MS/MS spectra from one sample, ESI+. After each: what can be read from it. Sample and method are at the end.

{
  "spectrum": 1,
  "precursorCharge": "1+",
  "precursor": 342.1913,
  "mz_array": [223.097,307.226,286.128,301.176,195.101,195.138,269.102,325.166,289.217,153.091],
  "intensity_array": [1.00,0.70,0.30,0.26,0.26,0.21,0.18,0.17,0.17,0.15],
  "ann": ["C12H15O4+","","C13H20NO6+ loss of C4H8","","C11H15O3+","C12H19O2+","C13H17O6+ loss of C4H11N","C17H25O6+ loss of NH3","","C9H13O2+"]
}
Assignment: Ion formula C17H28NO6+; adduct and structure open. Estimated probability 0.97. It comes off at 9.7 min.

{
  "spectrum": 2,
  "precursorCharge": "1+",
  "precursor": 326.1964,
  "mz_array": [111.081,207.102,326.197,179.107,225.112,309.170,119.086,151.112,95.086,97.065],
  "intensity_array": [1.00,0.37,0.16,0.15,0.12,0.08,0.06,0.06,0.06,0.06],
  "ann": ["C7H11O+","C12H15O3+","precursor","C11H15O2+","C12H17O4+","C17H25O5+ loss of NH3","C9H11+","C10H15O+","C7H11+","C6H9O+"]
}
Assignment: Ion formula probably C17H28NO5+. Estimated probability 0.88. It comes off at 9.8 min.

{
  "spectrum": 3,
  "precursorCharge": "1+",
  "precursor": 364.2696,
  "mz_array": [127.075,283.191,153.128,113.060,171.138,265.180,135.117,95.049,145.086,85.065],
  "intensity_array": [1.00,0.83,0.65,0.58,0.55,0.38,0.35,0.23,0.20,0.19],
  "ann": ["C7H11O2+","C16H27O4+ loss of C2H11NO2","C10H17O+","C6H9O2+","C10H19O2+","C16H25O3+ loss of C2H13NO3","C10H15+","C6H7O+","C7H13O3+","C5H9O+"]
}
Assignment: Ion C18H38NO6+, likely [M+NH4]+ of C18H34O6; structure open. Estimated probability 0.98. It comes off at 9.8 min.

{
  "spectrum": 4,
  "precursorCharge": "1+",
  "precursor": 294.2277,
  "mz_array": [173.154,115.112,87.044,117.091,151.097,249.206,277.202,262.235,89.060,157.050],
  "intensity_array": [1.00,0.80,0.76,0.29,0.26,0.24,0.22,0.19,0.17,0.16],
  "ann": ["C10H21O2+","C7H15O+","C4H7O2+","C6H13O2+","C6H15O4+","C13H29O4+ loss of CH3NO","C14H29O5+ loss of NH3","","C4H9O2+",""]
}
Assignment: Ion C14H32NO5+, likely [M+NH4]+ of C14H28O5; structure open. Estimated probability 0.93. It comes off at 9.8 min.
Chance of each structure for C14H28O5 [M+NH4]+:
2-[2-(2-butoxypropoxy)propoxy]propyl formate, CCCCOC(C)COC(C)COC(C)COC=O: 9%
CCCCOCC(C)OCC(C)OCC(C)OC=O (in silico): 7%
CCCCOCCCOCCCOCCCOC=O (in silico): 3%
2-[2-(2-butan-2-yloxypropoxy)propoxy]propyl formate, CCC(C)OC(C)COC(C)COC(C)COC=O: 3%
not listed: 78%

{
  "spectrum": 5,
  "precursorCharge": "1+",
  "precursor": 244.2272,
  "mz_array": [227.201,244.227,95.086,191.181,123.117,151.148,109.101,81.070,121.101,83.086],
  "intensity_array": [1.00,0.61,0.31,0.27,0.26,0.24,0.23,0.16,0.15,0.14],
  "ann": ["C14H27O2+ loss of NH3","precursor","C7H11+","","C9H15+","C11H19+ loss of C3H11NO2","C8H13+","C6H9+","C9H13+","C6H11+"]
}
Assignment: Ion formula C14H30NO2+; adduct and structure open. Estimated probability 1.00. It comes off at 9.8 min.

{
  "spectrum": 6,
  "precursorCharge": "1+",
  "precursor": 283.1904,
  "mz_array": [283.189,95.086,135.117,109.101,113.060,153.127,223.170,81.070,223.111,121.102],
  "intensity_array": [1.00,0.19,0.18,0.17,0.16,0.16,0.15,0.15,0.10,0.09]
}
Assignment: No annotation. It comes off at 9.8 min.

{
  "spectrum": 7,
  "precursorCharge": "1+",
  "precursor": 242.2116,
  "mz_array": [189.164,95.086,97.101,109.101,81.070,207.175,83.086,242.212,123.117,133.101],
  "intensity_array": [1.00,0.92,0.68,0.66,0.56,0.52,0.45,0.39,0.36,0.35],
  "ann": ["C14H21+ loss of 2 H2O + NH3","C7H11+","C7H13+","C8H13+","C6H9+","C14H23O+ loss of H2O + NH3","C6H11+","precursor","C9H15+","C10H13+"]
}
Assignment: Ion formula C14H28NO2+; adduct and structure open. Estimated probability 1.00. It comes off at 9.8 min.

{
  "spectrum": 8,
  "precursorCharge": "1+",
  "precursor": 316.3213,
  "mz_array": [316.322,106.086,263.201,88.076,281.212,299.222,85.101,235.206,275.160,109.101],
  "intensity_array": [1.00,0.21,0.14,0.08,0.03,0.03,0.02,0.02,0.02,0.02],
  "ann": ["precursor","","","","","","C6H13+","","","C8H13+"]
}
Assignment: Ion formula C19H42NO2+; adduct and structure open. Estimated probability 0.91. It comes off at 9.8 min.

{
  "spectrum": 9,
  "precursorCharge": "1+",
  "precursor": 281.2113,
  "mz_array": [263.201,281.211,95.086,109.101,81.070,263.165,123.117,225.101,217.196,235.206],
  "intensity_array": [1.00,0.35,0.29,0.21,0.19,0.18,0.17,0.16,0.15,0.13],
  "ann": ["C17H27O2+ loss of H2O","precursor","C7H11+","C8H13+","C6H9+","","C9H15+","","C16H25+ loss of CH2O2 + H2O","C16H27O+ loss of CH2O2"]
}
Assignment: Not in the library, but it fragments like FA 18:2;O offset by -16.0313 = -CH4. Formula C17H28O3, [M+H]+. The link is tentative. It comes off at 9.9 min.

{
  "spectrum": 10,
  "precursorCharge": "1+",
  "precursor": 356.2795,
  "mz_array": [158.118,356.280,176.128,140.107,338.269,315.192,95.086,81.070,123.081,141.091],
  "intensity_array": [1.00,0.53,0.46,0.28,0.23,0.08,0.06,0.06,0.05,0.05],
  "ann": ["C8H16NO2+","precursor","C8H18NO3+","C8H14NO+","C20H36NO3+ loss of H2O","","","","C8H11O+",""]
}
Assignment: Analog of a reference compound (CC(C)CC1NC(=O)CCCCCCCC(C)OC(=O)CC1O); mass difference +28.0313, +C2H4. That gives C20H37NO4 ([M+H]+). The scaffold is a hypothesis. It comes off at 9.9 min.

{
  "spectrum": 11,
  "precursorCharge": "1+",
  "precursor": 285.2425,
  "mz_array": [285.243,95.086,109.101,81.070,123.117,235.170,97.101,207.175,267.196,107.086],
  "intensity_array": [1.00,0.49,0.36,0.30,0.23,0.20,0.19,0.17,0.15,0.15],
  "ann": ["precursor","C7H11+","C8H13+","C6H9+","C9H15+","","C7H13+","C14H23O+ loss of C3H10O2","","C8H11+"]
}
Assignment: Ion formula C17H33O3+; adduct and structure open. Estimated probability 1.00. It comes off at 10.0 min.

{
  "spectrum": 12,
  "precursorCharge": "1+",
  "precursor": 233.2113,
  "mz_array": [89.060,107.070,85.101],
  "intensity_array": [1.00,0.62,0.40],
  "ann": ["","C4H11O3+","C6H13+"]
}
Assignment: Ion C13H29O3+, likely [M+H]+ of C13H28O3; structure open. Estimated probability 0.99. It comes off at 10.0 min.
Chance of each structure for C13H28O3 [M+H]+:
2-(2-nonoxyethoxy)ethanol, CCCCCCCCCOCCOCCO: 27%
2-[2-(7-methyloctoxy)ethoxy]ethanol, CC(C)CCCCCCOCCOCCO: 10%
not listed: 63%

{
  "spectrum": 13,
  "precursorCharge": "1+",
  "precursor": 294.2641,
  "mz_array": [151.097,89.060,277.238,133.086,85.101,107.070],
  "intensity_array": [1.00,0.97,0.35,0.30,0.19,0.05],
  "ann": ["C6H15O4+","","C15H33O4+ loss of NH3","","C6H13+","C4H11O3+"]
}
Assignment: Ion C15H36NO4+, likely [M+NH4]+ of C15H32O4; structure open. Class: Organooxygen compounds. Estimated probability 0.99. It comes off at 10.0 min.
Chance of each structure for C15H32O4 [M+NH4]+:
2-[2-(2-nonoxyethoxy)ethoxy]ethanol, CCCCCCCCCOCCOCCOCCO: 45%
2-[2-[2-(7-methyloctoxy)ethoxy]ethoxy]ethanol, CC(C)CCCCCCOCCOCCOCCO: 4%
not listed: 51%

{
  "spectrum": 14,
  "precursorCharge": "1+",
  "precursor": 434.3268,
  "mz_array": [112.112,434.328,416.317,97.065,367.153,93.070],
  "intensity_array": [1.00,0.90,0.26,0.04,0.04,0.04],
  "ann": ["C7H14N+","precursor","C26H42NO3+ loss of H2O","C6H9O+","","C7H9+"]
}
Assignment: Ion formula C26H44NO4+; adduct and structure open. Class: Steroids and steroid derivatives. Estimated probability 1.00. It comes off at 10.0 min.

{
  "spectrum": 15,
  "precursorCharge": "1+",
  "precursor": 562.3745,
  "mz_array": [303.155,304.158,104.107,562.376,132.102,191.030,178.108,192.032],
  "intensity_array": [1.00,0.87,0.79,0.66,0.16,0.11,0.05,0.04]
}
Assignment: Unassigned. It comes off at 10.0 min.

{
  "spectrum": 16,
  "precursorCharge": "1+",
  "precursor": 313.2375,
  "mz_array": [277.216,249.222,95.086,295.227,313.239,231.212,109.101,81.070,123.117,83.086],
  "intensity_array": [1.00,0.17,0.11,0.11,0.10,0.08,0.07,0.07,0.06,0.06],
  "ann": ["C18H29O2+ loss of 2 H2O","C17H29O+ loss of CH2O2 + H2O","C7H11+","C18H31O3+ loss of H2O","precursor","C17H27+ loss of CH6O4","C8H13+","C6H9+","C9H15+","C6H11+"]
}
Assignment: Ion C18H33O4+, likely [M+H]+ of C18H32O4; structure open. Estimated probability 0.76. It comes off at 10.1 min.

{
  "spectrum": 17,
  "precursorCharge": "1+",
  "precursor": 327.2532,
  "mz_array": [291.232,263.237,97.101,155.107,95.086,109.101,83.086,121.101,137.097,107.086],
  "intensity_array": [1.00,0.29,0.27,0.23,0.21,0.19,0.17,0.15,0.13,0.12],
  "ann": ["C19H31O2+ loss of 2 H2O","C18H31O+ loss of CH2O2 + H2O","C7H13+","C9H15O2+","C7H11+","C8H13+","C6H11+","C9H13+","C9H13O+","C8H11+"]
}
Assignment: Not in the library, but it fragments like FA 18:2 offset by +46.0055 = +CH2O2. Ion C19H35O4+, neutral C19H34O4. The link is tentative. It comes off at 10.1 min.

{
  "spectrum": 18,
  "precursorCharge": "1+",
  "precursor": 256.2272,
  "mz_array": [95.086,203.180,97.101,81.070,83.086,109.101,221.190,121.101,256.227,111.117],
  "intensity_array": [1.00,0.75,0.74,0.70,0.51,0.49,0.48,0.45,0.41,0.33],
  "ann": ["C7H11+","C15H23+ loss of 2 H2O + NH3","C7H13+","C6H9+","C6H11+","C8H13+","C15H25O+ loss of H2O + NH3","C9H13+","precursor","C8H15+"]
}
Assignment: Ion formula C15H30NO2+; adduct and structure open. Estimated probability 0.99. It comes off at 10.1 min.

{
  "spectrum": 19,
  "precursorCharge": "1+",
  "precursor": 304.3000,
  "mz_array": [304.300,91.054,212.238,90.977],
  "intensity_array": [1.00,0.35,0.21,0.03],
  "ann": ["precursor","C7H7+","C14H30N+ loss of C7H8",""]
}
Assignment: Benzododecinium, CCCCCCCCCCCC[N+](C)(C)Cc1ccccc1 or a close isomer (C21H38N, [M]+). Class: Benzene and substituted derivatives. Estimated probability 0.97. It comes off at 10.2 min.
Chance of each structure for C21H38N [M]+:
Benzododecinium, CCCCCCCCCCCC[N+](C)(C)Cc1ccccc1: 97%
not listed: 3%

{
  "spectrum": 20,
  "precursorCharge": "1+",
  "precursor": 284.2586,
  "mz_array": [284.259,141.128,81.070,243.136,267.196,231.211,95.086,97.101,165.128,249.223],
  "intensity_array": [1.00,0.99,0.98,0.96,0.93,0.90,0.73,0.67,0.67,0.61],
  "ann": ["precursor","C9H17O+","C6H9+","","","C17H27+ loss of 2 H2O + NH3","C7H11+","C7H13+","","C17H29O+ loss of H2O + NH3"]
}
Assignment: Ion formula C17H34NO2+; adduct and structure open. Estimated probability 1.00. It comes off at 10.3 min.

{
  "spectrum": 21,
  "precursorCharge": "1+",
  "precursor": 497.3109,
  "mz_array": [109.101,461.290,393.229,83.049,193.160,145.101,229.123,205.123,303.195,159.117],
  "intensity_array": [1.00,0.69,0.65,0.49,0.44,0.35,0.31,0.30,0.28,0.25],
  "ann": ["C8H13+","C27H41O6+ loss of 2 H2O","C22H33O6+","C5H7O+","C13H21O+","C11H13+","C15H17O2+","C13H17O2+","C19H27O3+","C12H15+"]
}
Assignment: Ion formula C27H45O8+; adduct and structure open. Estimated probability 0.98. It comes off at 10.3 min.

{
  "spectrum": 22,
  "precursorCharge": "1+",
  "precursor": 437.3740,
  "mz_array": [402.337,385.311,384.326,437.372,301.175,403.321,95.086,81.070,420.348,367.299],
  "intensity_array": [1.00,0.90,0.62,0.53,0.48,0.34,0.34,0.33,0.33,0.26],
  "ann": ["C26H44NO2+ loss of H2O + NH3","","C26H42NO+ loss of 2 H2O + NH3","precursor","","","C7H11+","C6H9+","C26H46NO3+ loss of NH3",""]
}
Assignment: C26H49N2O3+ fits the precursor and fragments; [M+H]+ of C26H48N2O3. Structure not assigned. It comes off at 10.3 min.

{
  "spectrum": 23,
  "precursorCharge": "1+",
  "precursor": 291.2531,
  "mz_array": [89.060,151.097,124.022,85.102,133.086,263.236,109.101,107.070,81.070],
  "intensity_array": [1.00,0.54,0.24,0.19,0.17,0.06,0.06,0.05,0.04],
  "ann": ["","C6H15O4+","","C6H13+","","","C8H13+","C4H11O3+","C6H9+"]
}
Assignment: Ion C16H35O4+, likely [M+H]+ of C16H34O4; structure open. Class: Organooxygen compounds. Estimated probability 0.95. It comes off at 10.3 min.
Chance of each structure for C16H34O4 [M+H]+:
2-[2-(2-decoxyethoxy)ethoxy]ethanol, CCCCCCCCCCOCCOCCOCCO: 30%
2-[2-[2-(8-methylnonoxy)ethoxy]ethoxy]ethanol, CC(C)CCCCCCCOCCOCCOCCO: 16%
2-[2-[2-(7-methylnonoxy)ethoxy]ethoxy]ethanol, CCC(C)CCCCCCOCCOCCOCCO: 6%
2-[2-[2-(3-methylnonoxy)ethoxy]ethoxy]ethanol, CCCCCCC(C)CCOCCOCCOCCO: 6%
not listed: 42%

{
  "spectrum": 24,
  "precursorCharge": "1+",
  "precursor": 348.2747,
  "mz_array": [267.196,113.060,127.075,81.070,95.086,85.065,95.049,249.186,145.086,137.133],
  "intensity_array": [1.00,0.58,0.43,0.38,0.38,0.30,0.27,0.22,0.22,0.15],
  "ann": ["C16H27O3+ loss of C2H11NO2","C6H9O2+","C7H11O2+","C6H9+","C7H11+","C5H9O+","C6H7O+","C16H25O2+ loss of C2H13NO3","C7H13O3+","C10H17+"]
}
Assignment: Ion C18H38NO5+, likely [M+NH4]+ of C18H34O5; structure open. Estimated probability 0.94. It comes off at 10.3 min.

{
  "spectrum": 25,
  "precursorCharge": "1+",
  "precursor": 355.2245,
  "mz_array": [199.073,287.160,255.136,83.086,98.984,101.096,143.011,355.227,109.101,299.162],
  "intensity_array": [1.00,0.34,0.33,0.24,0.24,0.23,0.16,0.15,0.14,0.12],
  "ann": ["C6H16O5P+","","C10H24O5P+","C6H11+","H4O4P+","C6H13O+","C2H8O5P+","precursor","C8H13+","C12H28O6P+ loss of C4H8"]
}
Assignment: Ion C16H36O6P+, likely [M+H]+ of C16H35O6P; structure open. Class: Organic phosphoric acids and derivatives. Estimated probability 0.96. It comes off at 10.3 min.
Chance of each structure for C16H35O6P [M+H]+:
CCCCOCCOP(=O)(OCCCC)OCCOCCCC (in silico): 22%
not listed: 78%

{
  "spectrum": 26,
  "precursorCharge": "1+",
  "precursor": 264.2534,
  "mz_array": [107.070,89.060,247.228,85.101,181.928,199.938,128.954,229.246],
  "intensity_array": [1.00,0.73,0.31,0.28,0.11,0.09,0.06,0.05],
  "ann": ["C4H11O3+","","C14H31O3+ loss of NH3","C6H13+","","","",""]
}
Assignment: Ion C14H34NO3+, likely [M+NH4]+ of C14H30O3; structure open. Estimated probability 0.98. It comes off at 10.4 min.
Chance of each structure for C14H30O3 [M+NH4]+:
2-(2-decoxyethoxy)ethanol, CCCCCCCCCCOCCOCCO: 30%
2-[2-(8-methylnonoxy)ethoxy]ethanol, CC(C)CCCCCCCOCCOCCO: 7%
not listed: 63%

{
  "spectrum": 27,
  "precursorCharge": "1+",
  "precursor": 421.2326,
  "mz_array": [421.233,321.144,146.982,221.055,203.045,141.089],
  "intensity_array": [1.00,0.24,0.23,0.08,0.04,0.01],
  "ann": ["precursor","C12H27NaO6P+","C2H5NaO4P+","C6H15NaO5P+","C6H13NaO4P+","C6H14NaO2+"]
}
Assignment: Ion C18H39NaO7P+, likely [M+Na]+ of C18H39O7P; structure open. Class: Organic phosphoric acids and derivatives. Estimated probability 1.00. It comes off at 10.4 min.
Chance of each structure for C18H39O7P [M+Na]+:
Tri(butoxyethyl)phosphate, CCCCOCCOP(=O)(OCCOCCCC)OCCOCCCC: 17%
not listed: 83%

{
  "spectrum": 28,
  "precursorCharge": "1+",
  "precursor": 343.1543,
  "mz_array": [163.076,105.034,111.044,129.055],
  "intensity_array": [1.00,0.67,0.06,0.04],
  "ann": ["C10H11O2+","C7H5O+","C6H7O2+","C6H9O3+"]
}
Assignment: Ion formula C20H23O5+; adduct and structure open. Estimated probability 1.00. It comes off at 10.4 min.

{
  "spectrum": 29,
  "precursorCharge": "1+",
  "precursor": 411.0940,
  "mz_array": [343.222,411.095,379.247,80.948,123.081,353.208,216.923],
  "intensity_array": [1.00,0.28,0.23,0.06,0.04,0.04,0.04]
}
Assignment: No annotation. It comes off at 10.5 min.

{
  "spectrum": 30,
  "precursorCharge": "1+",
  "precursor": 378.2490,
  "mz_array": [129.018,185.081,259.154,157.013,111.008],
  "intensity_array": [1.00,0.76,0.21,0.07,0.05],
  "ann": ["C5H5O4+","C9H13O4+","C13H23O5+","C6H5O5+","C5H3O3+"]
}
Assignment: Neutral formula C18H32O7 ([M+NH4]+); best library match Tributyl citrate, SMILES CCCCOC(=O)CC(O)(CC(=O)OCCCC)C(=O)OCCCC. It comes off at 10.5 min.

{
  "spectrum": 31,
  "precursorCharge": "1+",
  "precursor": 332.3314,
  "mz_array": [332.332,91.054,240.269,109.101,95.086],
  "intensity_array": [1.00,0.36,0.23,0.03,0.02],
  "ann": ["precursor","C7H7+","C16H34N+ loss of C7H8","C8H13+","C7H11+"]
}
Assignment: Ion formula C23H42N+; adduct and structure open. Class: Benzene and substituted derivatives. Estimated probability 1.00. It comes off at 10.5 min.

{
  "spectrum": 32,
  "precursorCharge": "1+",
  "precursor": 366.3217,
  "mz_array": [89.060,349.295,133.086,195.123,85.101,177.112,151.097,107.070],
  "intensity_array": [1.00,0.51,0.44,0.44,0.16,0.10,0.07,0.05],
  "ann": ["","C19H41O5+ loss of NH3","","C8H19O5+","C6H13+","","C6H15O4+","C4H11O3+"]
}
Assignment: Ion C19H44NO5+, likely [M+NH4]+ of C19H40O5; structure open. Class: Organooxygen compounds. Estimated probability 0.99. It comes off at 10.6 min.
Chance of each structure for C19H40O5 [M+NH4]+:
2-[2-[2-(2-undecoxyethoxy)ethoxy]ethoxy]ethanol, CCCCCCCCCCCOCCOCCOCCOCCO: 49%
not listed: 51%

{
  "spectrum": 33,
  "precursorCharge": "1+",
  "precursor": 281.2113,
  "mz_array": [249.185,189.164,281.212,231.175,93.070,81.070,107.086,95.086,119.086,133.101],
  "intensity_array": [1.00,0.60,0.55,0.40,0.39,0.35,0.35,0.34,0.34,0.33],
  "ann": ["C16H25O2+ loss of CH4O","C14H21+ loss of C3H8O3","precursor","C16H23O+ loss of CH6O2","C7H9+","C6H9+","C8H11+","C7H11+","C9H11+","C10H13+"]
}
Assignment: Ion formula C17H29O3+; adduct and structure open. Estimated probability 1.00. It comes off at 10.7 min.

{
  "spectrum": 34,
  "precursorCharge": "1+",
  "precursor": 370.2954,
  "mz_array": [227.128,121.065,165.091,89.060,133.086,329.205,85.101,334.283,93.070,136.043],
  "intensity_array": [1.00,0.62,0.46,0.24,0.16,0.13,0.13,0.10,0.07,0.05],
  "ann": ["C12H19O4+","C8H9O+","C10H13O2+","","","","C6H13+","","C7H9+",""]
}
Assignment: Ion C21H40NO4+, likely [M+NH4]+ of C21H36O4; structure open. Class: Phenol ethers. Estimated probability 0.98. It comes off at 10.7 min.
Chance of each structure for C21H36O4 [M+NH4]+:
CCCCCCC(C)(C)c1ccc(OCCOCCOCCO)cc1: 29%
not listed: 71%

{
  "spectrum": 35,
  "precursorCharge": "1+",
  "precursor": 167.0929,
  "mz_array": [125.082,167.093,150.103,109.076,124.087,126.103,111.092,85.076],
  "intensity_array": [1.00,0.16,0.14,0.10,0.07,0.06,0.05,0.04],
  "ann": ["C5H9N4+ loss of C2H2O","precursor","","C6H9N2+ loss of CH2N2O","C6H10N3+ loss of HNCO","","C6H11N2+ loss of CN2O","C4H9N2+ loss of C3H2N2O"]
}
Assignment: Ion C7H11N4O+, likely [M+H]+ of C7H10N4O; structure open. Class: Organonitrogen compounds. Estimated probability 0.94. It comes off at 10.7 min.
Chance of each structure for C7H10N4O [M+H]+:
CC(=O)Nc1nc(C)nc(C)n1 (in silico): 6%
CC(=O)Nc1nnc(C)c(C)n1 (in silico): 5%
N-[6-(methylamino)pyrimidin-4-yl]acetamide, CNc1cc(NC(C)=O)ncn1: 4%
not listed: 85%

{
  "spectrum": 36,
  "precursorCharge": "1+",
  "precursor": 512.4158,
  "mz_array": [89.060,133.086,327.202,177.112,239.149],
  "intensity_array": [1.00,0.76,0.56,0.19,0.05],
  "ann": ["C4H9O2+","C6H13O3+","C14H31O8+","C8H17O4+","C10H23O6+"]
}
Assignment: Ion C26H58NO8+, likely [M+NH4]+ of C26H54O8; structure open. Class: Organooxygen compounds. Estimated probability 0.96. It comes off at 10.8 min.
Chance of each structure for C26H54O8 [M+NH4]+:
Dodecylheptaglycol, CCCCCCCCCCCCOCCOCCOCCOCCOCCOCCOCCO: 30%
CCCCCCCCCCC(C)OCCOCCOCCOCCOCCOCCOCCO (in silico): 5%
not listed: 65%

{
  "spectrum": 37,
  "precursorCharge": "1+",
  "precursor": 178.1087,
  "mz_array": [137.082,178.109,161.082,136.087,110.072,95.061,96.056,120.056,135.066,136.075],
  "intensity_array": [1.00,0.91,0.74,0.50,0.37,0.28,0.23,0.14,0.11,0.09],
  "ann": ["C6H9N4+ loss of C2H3N","precursor","C8H9N4+ loss of NH3","C7H10N3+ loss of CH2N2","C5H8N3+ loss of C3H4N2","C5H7N2+ loss of C3H5N3","C4H6N3+ loss of C4H6N2","C6H6N3+ loss of C2H6N2","C6H7N4+ loss of C2H5N",""]
}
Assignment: Ion formula C8H12N5+; adduct and structure open. Estimated probability 1.00. It comes off at 10.8 min.

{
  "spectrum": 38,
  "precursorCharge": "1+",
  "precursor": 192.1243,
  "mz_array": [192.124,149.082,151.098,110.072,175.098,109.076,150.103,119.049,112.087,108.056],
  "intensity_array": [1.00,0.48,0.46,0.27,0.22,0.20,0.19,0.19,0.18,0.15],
  "ann": ["precursor","C7H9N4+ loss of C2H5N","C7H11N4+ loss of C2H3N","C5H8N3+ loss of C4H6N2","C9H11N4+ loss of NH3","C6H9N2+ loss of C3H5N3","C8H12N3+ loss of CH2N2","","C5H10N3+ loss of C4H4N2","C5H6N3+ loss of C4H8N2"]
}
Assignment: Ion formula C9H14N5+; adduct and structure open. Estimated probability 0.98. It comes off at 10.8 min.

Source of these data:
Source given for the study: environmental samples
Acquired on: Q Exactive
Preparation in this study: Seawater (200 L) filtered, acidified, solid phase extracted (PPL), eluted; analysed by LC-MS/MS in positive mode, data-dependent acquisition, Q Exactive.
Setting: pier surface seawater
Material: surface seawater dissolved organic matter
Extract: solid phase extraction (PPL)
Data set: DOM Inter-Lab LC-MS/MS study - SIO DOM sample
